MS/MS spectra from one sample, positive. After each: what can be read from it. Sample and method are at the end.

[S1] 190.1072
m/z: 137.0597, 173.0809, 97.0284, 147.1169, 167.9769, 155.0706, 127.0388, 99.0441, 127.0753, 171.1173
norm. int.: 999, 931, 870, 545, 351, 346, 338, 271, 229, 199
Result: Composition C8H16NO4+; not identified further. Retention 1.2 min.
Fragment ions: m/z 97.0284 C5H5O2+; m/z 99.0441 C5H7O2+; m/z 127.0388 C6H7O3+; m/z 127.0753 C7H11O2+; m/z 137.0597 C8H9O2+; m/z 155.0706 C8H11O3+; m/z 173.0809 C8H13O4+

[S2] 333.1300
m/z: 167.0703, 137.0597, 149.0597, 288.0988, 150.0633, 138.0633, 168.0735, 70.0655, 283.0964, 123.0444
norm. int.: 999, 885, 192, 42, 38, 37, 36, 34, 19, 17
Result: Composition C18H21O6+; not identified further. Retention 1.4 min.
Fragment ions: m/z 137.0597 C8H9O2+; m/z 149.0597 C9H9O2+; m/z 167.0703 C9H11O3+

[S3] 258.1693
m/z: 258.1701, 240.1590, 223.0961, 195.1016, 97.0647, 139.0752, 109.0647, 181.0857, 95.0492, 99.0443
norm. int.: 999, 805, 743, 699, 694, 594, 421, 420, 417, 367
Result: Composition C13H24NO4+; not identified further. Retention 1.3 min.
Fragment ions: m/z 95.0492 C6H7O+; m/z 97.0647 C6H9O+; m/z 99.0443 C5H7O2+; m/z 109.0647 C7H9O+; m/z 139.0752 C8H11O2+; m/z 181.0857 C10H13O3+; m/z 195.1016 C11H15O3+; m/z 240.1590 C13H22NO3+; m/z 258.1701 C13H24NO4+ precursor

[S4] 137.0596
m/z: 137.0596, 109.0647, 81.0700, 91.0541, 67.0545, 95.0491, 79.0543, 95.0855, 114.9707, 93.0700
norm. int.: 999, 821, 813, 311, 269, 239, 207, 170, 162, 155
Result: Composition C8H9O2+; not identified further. Retention 1.2 min.
Fragment ions: m/z 67.0545 C5H7+; m/z 79.0543 C6H7+; m/z 81.0700 C6H9+; m/z 91.0541 C7H7+; m/z 93.0700 C7H9+; m/z 95.0491 C6H7O+; m/z 109.0647 C7H9O+; m/z 137.0596 C8H9O2+ precursor

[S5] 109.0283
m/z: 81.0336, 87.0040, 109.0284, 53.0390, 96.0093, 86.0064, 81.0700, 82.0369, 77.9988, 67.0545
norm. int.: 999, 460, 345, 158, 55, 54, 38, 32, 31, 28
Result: Composition C6H5O2+; not identified further. Retention 1.2 min.
Candidates, with the chance of each: 1,4-benzoquinone, O=C1C=CC(=O)C=C1 as [M+H]+, p=27%; 5-Hydroxymethyl-2-furancarboxaldehyde, O=Cc1ccc(CO)o1 as [M+H-H2O]+, p=10%; 1,2-Benzoquinone, O=C1C=CC=CC1=O as [M+H]+, p=6%; not listed, p=57%
Fragment ions: m/z 53.0390 C4H5+; m/z 81.0336 C5H5O+; m/z 109.0284 C6H5O2+ precursor

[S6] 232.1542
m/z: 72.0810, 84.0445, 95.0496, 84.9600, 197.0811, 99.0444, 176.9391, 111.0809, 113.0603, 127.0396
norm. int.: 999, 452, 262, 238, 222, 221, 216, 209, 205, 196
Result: Composition C11H22NO4+; not identified further. Retention 1.2 min.
Fragment ions: m/z 72.0810 C4H10N+; m/z 84.0445 C4H6NO+; m/z 95.0496 C6H7O+; m/z 99.0444 C5H7O2+; m/z 111.0809 C7H11O+; m/z 113.0603 C6H9O2+; m/z 127.0396 C6H7O3+

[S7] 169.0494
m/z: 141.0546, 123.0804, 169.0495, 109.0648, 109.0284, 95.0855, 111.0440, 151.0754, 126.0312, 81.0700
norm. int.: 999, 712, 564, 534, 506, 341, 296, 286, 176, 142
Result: Likely formula C8H8O4 ([M+H]+, ion C8H9O4+). Retention 1.4 min.
Candidates for C8H8O4 [M+H]+, with the chance of each: 2,6-Dimethoxyquinone, COC1=CC(=O)C=C(OC)C1=O, p=18%; 2,5-Dimethoxy-1,4-benzoquinone, COC1=CC(=O)C(OC)=CC1=O, p=14%; 4,5-dimethoxycyclohexa-3,5-diene-1,2-dione, COC1=CC(=O)C(=O)C=C1OC, p=5%; 3,5-dimethoxycyclohexa-3,5-diene-1,2-dione, COC1=CC(=O)C(=O)C(OC)=C1, p=4%; not listed, p=59%
Fragment ions: m/z 81.0700 C6H9+; m/z 109.0284 C6H5O2+; m/z 111.0440 C6H7O2+; m/z 126.0312 C6H6O3+•; m/z 141.0546 C7H9O3+; m/z 169.0495 C8H9O4+ precursor

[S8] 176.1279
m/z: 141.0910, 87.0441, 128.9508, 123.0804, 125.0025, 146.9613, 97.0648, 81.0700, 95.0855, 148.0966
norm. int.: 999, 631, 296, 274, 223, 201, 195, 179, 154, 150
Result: Likely formula C8H14O3 ([M+NH4]+, ion C8H18NO3+). Retention 1.4 min.
Fragment ions: m/z 81.0700 C6H9+; m/z 87.0441 C4H7O2+; m/z 95.0855 C7H11+; m/z 97.0648 C6H9O+; m/z 123.0804 C8H11O+; m/z 141.0910 C8H13O2+

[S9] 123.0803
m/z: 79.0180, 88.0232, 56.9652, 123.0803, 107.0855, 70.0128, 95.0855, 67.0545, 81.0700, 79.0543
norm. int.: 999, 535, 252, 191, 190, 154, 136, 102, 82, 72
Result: Likely formula C8H10O ([M+H]+, ion C8H11O+). Retention 1.3 min.
Fragment ions: m/z 67.0545 C5H7+; m/z 79.0180 C5H3O+; m/z 79.0543 C6H7+; m/z 81.0700 C6H9+; m/z 95.0855 C7H11+; m/z 123.0803 C8H11O+ precursor

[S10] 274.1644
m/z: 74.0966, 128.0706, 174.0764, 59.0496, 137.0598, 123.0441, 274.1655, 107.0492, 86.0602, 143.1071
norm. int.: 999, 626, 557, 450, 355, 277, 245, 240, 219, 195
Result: Composition C13H24NO5+; not identified further. Retention 1.4 min.
Fragment ions: m/z 59.0496 C3H7O+; m/z 74.0966 C4H12N+; m/z 86.0602 C4H8NO+; m/z 107.0492 C7H7O+; m/z 123.0441 C7H7O2+; m/z 128.0706 C6H10NO2+; m/z 137.0598 C8H9O2+; m/z 143.1071 C8H15O2+; m/z 174.0764 C7H12NO4+; m/z 274.1655 C13H24NO5+ precursor

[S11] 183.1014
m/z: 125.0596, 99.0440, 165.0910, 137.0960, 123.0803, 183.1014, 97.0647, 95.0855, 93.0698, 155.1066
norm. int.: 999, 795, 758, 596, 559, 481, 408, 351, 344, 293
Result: Composition C10H15O3+; not identified further. Retention 1.4 min.
Fragment ions: m/z 93.0698 C7H9+; m/z 95.0855 C7H11+; m/z 97.0647 C6H9O+; m/z 99.0440 C5H7O2+; m/z 123.0803 C8H11O+; m/z 125.0596 C7H9O2+; m/z 137.0960 C9H13O+; m/z 155.1066 C9H15O2+; m/z 165.0910 C10H13O2+; m/z 183.1014 C10H15O3+ precursor

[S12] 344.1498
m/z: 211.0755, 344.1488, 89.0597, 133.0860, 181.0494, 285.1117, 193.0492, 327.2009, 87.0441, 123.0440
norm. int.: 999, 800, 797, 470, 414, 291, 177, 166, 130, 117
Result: Composition C19H22NO5+; not identified further. Retention 1.5 min.
Fragment ions: m/z 87.0441 C4H7O2+; m/z 123.0440 C7H7O2+; m/z 181.0494 C9H9O4+; m/z 193.0492 C10H9O4+; m/z 211.0755 C14H11O2+; m/z 285.1117 C17H17O4+; m/z 344.1488 C19H22NO5+ precursor

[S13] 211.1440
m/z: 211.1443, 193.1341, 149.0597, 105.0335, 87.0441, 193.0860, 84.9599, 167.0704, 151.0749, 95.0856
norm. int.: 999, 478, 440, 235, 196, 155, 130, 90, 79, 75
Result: Composition C11H19N2O2+; not identified further. Retention 1.4 min.
Fragment ions: m/z 87.0441 C4H7O2+; m/z 95.0856 C7H11+; m/z 105.0335 C7H5O+; m/z 151.0749 C9H11O2+; m/z 193.1341 C11H17N2O+; m/z 211.1443 C11H19N2O2+ precursor

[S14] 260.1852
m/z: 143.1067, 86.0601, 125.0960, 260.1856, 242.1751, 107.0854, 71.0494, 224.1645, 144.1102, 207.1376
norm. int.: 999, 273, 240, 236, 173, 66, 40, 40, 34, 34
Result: Composition C13H26NO4+; not identified further. Retention 1.5 min.
Fragment ions: m/z 86.0601 C4H8NO+; m/z 107.0854 C8H11+; m/z 125.0960 C8H13O+; m/z 143.1067 C8H15O2+; m/z 242.1751 C13H24NO3+; m/z 260.1856 C13H26NO4+ precursor

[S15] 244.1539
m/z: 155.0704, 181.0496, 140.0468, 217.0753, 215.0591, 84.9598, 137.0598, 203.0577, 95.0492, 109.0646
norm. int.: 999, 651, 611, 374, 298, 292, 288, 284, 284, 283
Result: Likely formula C12H18O4 ([M+NH4]+, ion C12H22NO4+). Retention 1.1 min.
Fragment ions: m/z 95.0492 C6H7O+; m/z 109.0646 C7H9O+; m/z 140.0468 C7H8O3+•; m/z 155.0704 C8H11O3+

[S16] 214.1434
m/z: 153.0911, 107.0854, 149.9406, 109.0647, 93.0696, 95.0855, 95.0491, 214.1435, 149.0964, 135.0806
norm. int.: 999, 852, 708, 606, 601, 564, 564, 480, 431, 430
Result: Likely formula C11H16O3 ([M+NH4]+, ion C11H20NO3+). Retention 1.4 min.
Fragment ions: m/z 93.0696 C7H9+; m/z 95.0491 C6H7O+; m/z 95.0855 C7H11+; m/z 107.0854 C8H11+; m/z 109.0647 C7H9O+; m/z 135.0806 C9H11O+; m/z 149.0964 C10H13O+; m/z 153.0911 C9H13O2+; m/z 214.1435 C11H20NO3+ precursor

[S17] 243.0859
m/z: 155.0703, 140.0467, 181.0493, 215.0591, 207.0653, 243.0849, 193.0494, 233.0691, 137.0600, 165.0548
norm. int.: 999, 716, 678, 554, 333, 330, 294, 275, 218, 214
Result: Likely formula C11H14O6 ([M+H]+, ion C11H15O6+). Class: Organooxygen compounds. Retention 1.1 min.
Candidates for C11H14O6 [M+H]+, with the chance of each: 2,3-dihydroxy-1-(4-hydroxy-3,5-dimethoxyphenyl)propan-1-one, COc1cc(C(=O)C(O)CO)cc(OC)c1O, p=48%; methyl 2-hydroxy-2-(4-hydroxy-3,5-dimethoxyphenyl)acetate, COC(=O)C(O)c1cc(OC)c(O)c(OC)c1, p=4%; not listed, p=48%
Fragment ions: m/z 137.0600 C8H9O2+; m/z 140.0467 C7H8O3+•; m/z 155.0703 C8H11O3+; m/z 165.0548 C9H9O3+; m/z 181.0493 C9H9O4+; m/z 193.0494 C10H9O4+; m/z 207.0653 C11H11O4+; m/z 243.0849 C11H15O6+ precursor

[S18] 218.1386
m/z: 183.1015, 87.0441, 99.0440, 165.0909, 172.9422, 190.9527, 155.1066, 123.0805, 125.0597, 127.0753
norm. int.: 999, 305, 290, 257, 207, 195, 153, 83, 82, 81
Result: Likely formula C10H16O4 ([M+NH4]+, ion C10H20NO4+). Retention 1.2 min.
Candidates for C10H16O4 [M+NH4]+, with the chance of each: 6,9-dioxo-decanoic acid, CC(=O)CCC(=O)CCCCC(=O)O, p=17%; not listed, p=83%
Fragment ions: m/z 87.0441 C4H7O2+; m/z 99.0440 C5H7O2+; m/z 123.0805 C8H11O+; m/z 125.0597 C7H9O2+; m/z 127.0753 C7H11O2+; m/z 155.1066 C9H15O2+; m/z 165.0909 C10H13O2+; m/z 183.1015 C10H15O3+

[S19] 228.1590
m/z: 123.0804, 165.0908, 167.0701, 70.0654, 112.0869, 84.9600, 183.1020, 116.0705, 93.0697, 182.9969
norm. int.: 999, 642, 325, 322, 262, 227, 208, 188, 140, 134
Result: Composition C12H22NO3+; not identified further. Retention 1.3 min.
Fragment ions: m/z 93.0697 C7H9+; m/z 123.0804 C8H11O+; m/z 165.0908 C10H13O2+; m/z 183.1020 C10H15O3+

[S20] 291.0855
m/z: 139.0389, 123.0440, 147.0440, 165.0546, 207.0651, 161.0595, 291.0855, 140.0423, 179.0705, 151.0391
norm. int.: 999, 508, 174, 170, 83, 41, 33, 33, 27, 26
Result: [M+H]+, C15H14O6, C1(c2ccc(O)c(O)c2)Oc2cc(O)cc(O)c2CC1O, epicatechin [level 2] The spectrum does not separate it from 3`,4,4`,5,7-Pentahydroxyflavan (Oc1cc(O)c2c(c1)OC(c1ccc(O)c(O)c1)CC2O). Class: Flavonoids. Retention 1.3 min.
Fragment ions: m/z 123.0440 C7H7O2+; m/z 139.0389 C7H7O3+; m/z 147.0440 C9H7O2+; m/z 151.0391 C8H7O3+; m/z 161.0595 C10H9O2+; m/z 165.0546 C9H9O3+; m/z 179.0705 C10H11O3+; m/z 207.0651 C11H11O4+; m/z 291.0855 C15H15O6+ precursor

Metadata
Source given for the study: environmental samples
Acquired on: Q Exactive
Preparation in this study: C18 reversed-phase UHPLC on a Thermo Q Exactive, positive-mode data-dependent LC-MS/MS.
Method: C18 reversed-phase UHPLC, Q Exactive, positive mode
Title: EMP 500 Metabolomics
